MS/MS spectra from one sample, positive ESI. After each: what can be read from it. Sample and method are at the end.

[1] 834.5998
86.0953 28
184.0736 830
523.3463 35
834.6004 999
[M+H]+ of PC 40:6, C48H84NO8P (rule-based lipid annotation).
Assigned peaks: 834.6004 = C48H85NO8P+ (precursor) | 184.0736 = C5H15NO4P+

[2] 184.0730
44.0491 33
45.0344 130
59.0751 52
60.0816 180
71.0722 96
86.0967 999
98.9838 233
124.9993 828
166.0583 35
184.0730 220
The ion is C5H15NO4P+.
Assigned peaks: 184.0730 = C5H15NO4P+ (precursor) | 124.9993 = C2H6O4P+ loss of C3H9N | 98.9838 = H4O4P+ loss of C5H11N | 86.0967 = C5H12N+ loss of H3PO4 | 45.0344 = C2H5O+

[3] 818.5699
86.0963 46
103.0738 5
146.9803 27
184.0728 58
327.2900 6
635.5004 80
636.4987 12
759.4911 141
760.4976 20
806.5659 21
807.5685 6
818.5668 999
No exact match. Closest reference: PC 36:4 ([M+Na]+ 804.5514), shifted by +14.0157 (+CH2). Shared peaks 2, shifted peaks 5. So [M+Na]+ of C45H82NO8P. Most simply one more CH2 (methylated form or homolog), position undetermined. The link is tentative. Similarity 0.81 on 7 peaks.
Assigned peaks: 818.5668 = C45H82NNaO8P+ (precursor) | 760.4976 = C42H74NaO8P+• | 327.2900 = C20H39O3+ | 86.0963 = C5H12N+

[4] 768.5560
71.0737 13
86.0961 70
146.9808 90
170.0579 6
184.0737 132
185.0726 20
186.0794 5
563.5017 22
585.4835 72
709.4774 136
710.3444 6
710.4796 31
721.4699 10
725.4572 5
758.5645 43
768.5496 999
Best ion formula, uncertain: C43H79NO8P+.
Assigned peaks: 768.5496 = C43H79NO8P+ (precursor) | 709.4774 = C40H70O8P+ loss of C3H9N | 563.5017 = C36H67O4+ | 184.0737 = C5H15NO4P+ | 170.0579 = C4H13NO4P+ | 86.0961 = C5H12N+

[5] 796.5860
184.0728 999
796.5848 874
The ion is C45H83NO8P+. Likely class: Glycerophospholipids.
Assigned peaks: 796.5848 = C45H83NO8P+ (precursor) | 184.0728 = C5H15NO4P+

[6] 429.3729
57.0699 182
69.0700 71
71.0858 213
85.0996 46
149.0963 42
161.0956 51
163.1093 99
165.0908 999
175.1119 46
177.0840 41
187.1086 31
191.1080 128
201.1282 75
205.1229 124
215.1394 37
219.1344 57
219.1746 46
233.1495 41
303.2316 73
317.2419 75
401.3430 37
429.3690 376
The ion is C29H49O2+. Likely class: Prenol lipids.
Candidates, with the chance of each: 12% Cc1c(C)c2c(c(C)c1O)C=CC(C)(CCCC(C)CCCC(C)CCCC(C)C)O2 as [M+H]+ | 9% Tocopherylquinone, CC1=C(C)C(=O)C(CCC(C)(O)CCCC(C)CCCC(C)CCCC(C)C)=C(C)C1=O as [M+H-H2O]+ | 4% Cc1c(C)c2c(c(C)c1O)CCC(C)(CCCC(C)CCCC(C)CCCC(C)(C)O)O2 as [M+H-H2O]+ | 3% 13-hydroxy-alpha-tocopherol, Cc1c(C)c2c(c(C)c1O)CCC(C)(CCCC(C)CCCC(C)CCCC(C)CO)O2 as [M+H-H2O]+ | 72% other
Assigned peaks: 429.3690 = C29H49O2+ (precursor) | 303.2316 = C20H31O2+ | 219.1746 = C15H23O+ | 175.1119 = C12H15O+ | 165.0908 = C10H13O2+ | 161.0956 = C11H13O+ | 149.0963 = C10H13O+ | 71.0858 = C5H11+ | 69.0700 = C5H9+ | 57.0699 = C4H9+

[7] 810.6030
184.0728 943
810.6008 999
Lipid PC 38:4 (C46H84NO8P, [M+H]+); chains and positions are not fixed.
Assigned peaks: 810.6008 = C46H85NO8P+ (precursor) | 184.0728 = C5H15NO4P+

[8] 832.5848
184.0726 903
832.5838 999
Lipid: PC 40:7 (C48H82NO8P, [M+H]+).
Assigned peaks: 832.5838 = C48H83NO8P+ (precursor) | 184.0726 = C5H15NO4P+

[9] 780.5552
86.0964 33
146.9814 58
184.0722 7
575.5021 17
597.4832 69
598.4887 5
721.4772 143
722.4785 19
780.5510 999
Likely formula C42H80NO8P ([M+Na]+, ion C42H80NNaO8P+). Likely class: Glycerophospholipids.
Assigned peaks: 780.5510 = C42H80NNaO8P+ (precursor) | 721.4772 = C39H71NaO8P+ loss of C3H9N | 146.9814 = C2H5NaO4P+ | 86.0964 = C5H12N+

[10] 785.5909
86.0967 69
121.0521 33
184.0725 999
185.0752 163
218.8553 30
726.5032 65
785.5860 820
No annotation.

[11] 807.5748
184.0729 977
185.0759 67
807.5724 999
Not annotated.

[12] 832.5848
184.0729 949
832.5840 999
Likely formula C48H82NO8P ([M+H]+, ion C48H83NO8P+). Likely class: Glycerophospholipids.
Assigned peaks: 832.5840 = C48H83NO8P+ (precursor) | 184.0729 = C5H15NO4P+

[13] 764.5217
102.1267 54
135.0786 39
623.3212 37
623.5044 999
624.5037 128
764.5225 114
Lipid: PE 38:6 (C43H74NO8P, [M+H]+).
Assigned peaks: 764.5225 = C43H75NO8P+ (precursor) | 623.5044 = C41H67O4+ | 102.1267 = C6H16N+

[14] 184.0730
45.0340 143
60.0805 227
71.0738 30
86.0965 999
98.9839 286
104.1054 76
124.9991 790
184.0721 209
The ion is C5H15NO4P+.
Assigned peaks: 184.0721 = C5H15NO4P+ (precursor) | 124.9991 = C2H6O4P+ loss of C3H9N | 98.9839 = H4O4P+ loss of C5H11N | 86.0965 = C5H12N+ loss of H3PO4 | 60.0805 = C3H10N+ | 45.0340 = C2H5O+

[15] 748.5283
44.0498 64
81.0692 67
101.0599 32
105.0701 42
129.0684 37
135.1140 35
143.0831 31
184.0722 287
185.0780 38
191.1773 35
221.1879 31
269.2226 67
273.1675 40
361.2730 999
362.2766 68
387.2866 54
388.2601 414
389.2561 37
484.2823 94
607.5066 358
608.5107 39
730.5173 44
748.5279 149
The ion is C43H75NO7P+. Likely class: Glycerophospholipids.
Assigned peaks: 748.5279 = C43H75NO7P+ (precursor) | 730.5173 = C43H73NO6P+ loss of H2O | 607.5066 = C41H67O3+ | 484.2823 = C25H43NO6P+ | 388.2601 = C20H39NO4P+ | 361.2730 = C23H37O3+ | 184.0722 = C5H15NO4P+ | 105.0701 = C8H9+ | 81.0692 = C6H9+ | 44.0498 = C2H6N+

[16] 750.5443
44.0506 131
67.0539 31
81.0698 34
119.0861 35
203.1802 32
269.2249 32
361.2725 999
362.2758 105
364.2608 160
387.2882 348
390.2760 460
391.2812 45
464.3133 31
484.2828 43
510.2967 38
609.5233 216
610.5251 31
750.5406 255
Likely formula C43H76NO7P ([M+H]+, ion C43H77NO7P+). Likely class: Glycerophospholipids.
Assigned peaks: 750.5406 = C43H77NO7P+ (precursor) | 609.5233 = C41H69O3+ | 484.2828 = C25H43NO6P+ | 390.2760 = C20H41NO4P+ | 387.2882 = C25H39O3+ | 364.2608 = C18H39NO4P+ | 361.2725 = C23H37O3+

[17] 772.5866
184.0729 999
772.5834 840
Likely formula C43H82NO8P ([M+H]+, ion C43H83NO8P+). Likely class: Glycerophospholipids.
Assigned peaks: 772.5834 = C43H83NO8P+ (precursor) | 184.0729 = C5H15NO4P+

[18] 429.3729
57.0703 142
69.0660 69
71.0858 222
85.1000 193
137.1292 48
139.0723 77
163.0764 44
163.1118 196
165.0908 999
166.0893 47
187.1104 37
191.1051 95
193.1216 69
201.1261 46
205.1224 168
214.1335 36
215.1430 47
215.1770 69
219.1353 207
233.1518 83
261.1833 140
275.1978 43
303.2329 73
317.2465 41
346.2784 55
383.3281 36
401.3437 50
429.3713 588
The ion is C29H49O2+. Likely class: Prenol lipids.
Candidates, with the chance of each: 12% Cc1c(C)c2c(c(C)c1O)C=CC(C)(CCCC(C)CCCC(C)CCCC(C)C)O2 as [M+H]+ | 9% Tocopherylquinone, CC1=C(C)C(=O)C(CCC(C)(O)CCCC(C)CCCC(C)CCCC(C)C)=C(C)C1=O as [M+H-H2O]+ | 4% Cc1c(C)c2c(c(C)c1O)CCC(C)(CCCC(C)CCCC(C)CCCC(C)(C)O)O2 as [M+H-H2O]+ | 3% 13-hydroxy-alpha-tocopherol, Cc1c(C)c2c(c(C)c1O)CCC(C)(CCCC(C)CCCC(C)CCCC(C)CO)O2 as [M+H-H2O]+ | 72% other
Assigned peaks: 429.3713 = C29H49O2+ (precursor) | 317.2465 = C21H33O2+ | 261.1833 = C17H25O2+ | 215.1430 = C15H19O+ | 205.1224 = C13H17O2+ | 201.1261 = C14H17O+ | 193.1216 = C12H17O2+ | 165.0908 = C10H13O2+ | 163.1118 = C11H15O+ | 85.1000 = C6H13+ | 71.0858 = C5H11+ | 57.0703 = C4H9+

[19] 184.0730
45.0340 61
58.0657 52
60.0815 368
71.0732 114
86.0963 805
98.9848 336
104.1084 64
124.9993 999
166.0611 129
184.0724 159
The ion is C5H15NO4P+.
Assigned peaks: 184.0724 = C5H15NO4P+ (precursor) | 124.9993 = C2H6O4P+ loss of C3H9N | 98.9848 = H4O4P+ loss of C5H11N | 86.0963 = C5H12N+ loss of H3PO4 | 60.0815 = C3H10N+ | 58.0657 = C3H8N+ | 45.0340 = C2H5O+

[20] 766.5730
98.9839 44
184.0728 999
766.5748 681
The ion is C44H81NO7P+. Likely class: Glycerophospholipids.
Assigned peaks: 766.5748 = C44H81NO7P+ (precursor) | 184.0728 = C5H15NO4P+ | 98.9839 = H4O4P+

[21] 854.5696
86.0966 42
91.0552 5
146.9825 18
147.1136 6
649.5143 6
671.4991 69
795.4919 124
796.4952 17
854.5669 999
Likely formula C48H82NO8P ([M+Na]+, ion C48H82NNaO8P+). Likely class: Glycerophospholipids.
Assigned peaks: 854.5669 = C48H82NNaO8P+ (precursor) | 795.4919 = C45H73NaO8P+ loss of C3H9N | 86.0966 = C5H12N+

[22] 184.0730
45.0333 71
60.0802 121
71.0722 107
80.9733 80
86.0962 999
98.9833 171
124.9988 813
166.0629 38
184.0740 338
The ion is C5H15NO4P+.
Assigned peaks: 184.0740 = C5H15NO4P+ (precursor) | 124.9988 = C2H6O4P+ loss of C3H9N | 98.9833 = H4O4P+ loss of C5H11N | 86.0962 = C5H12N+ loss of H3PO4 | 80.9733 = H2O3P+ | 60.0802 = C3H10N+ | 45.0333 = C2H5O+

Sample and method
Organism or sample type: Homo sapiens
Instrument: 6545 Q-TOF LC/MS
Data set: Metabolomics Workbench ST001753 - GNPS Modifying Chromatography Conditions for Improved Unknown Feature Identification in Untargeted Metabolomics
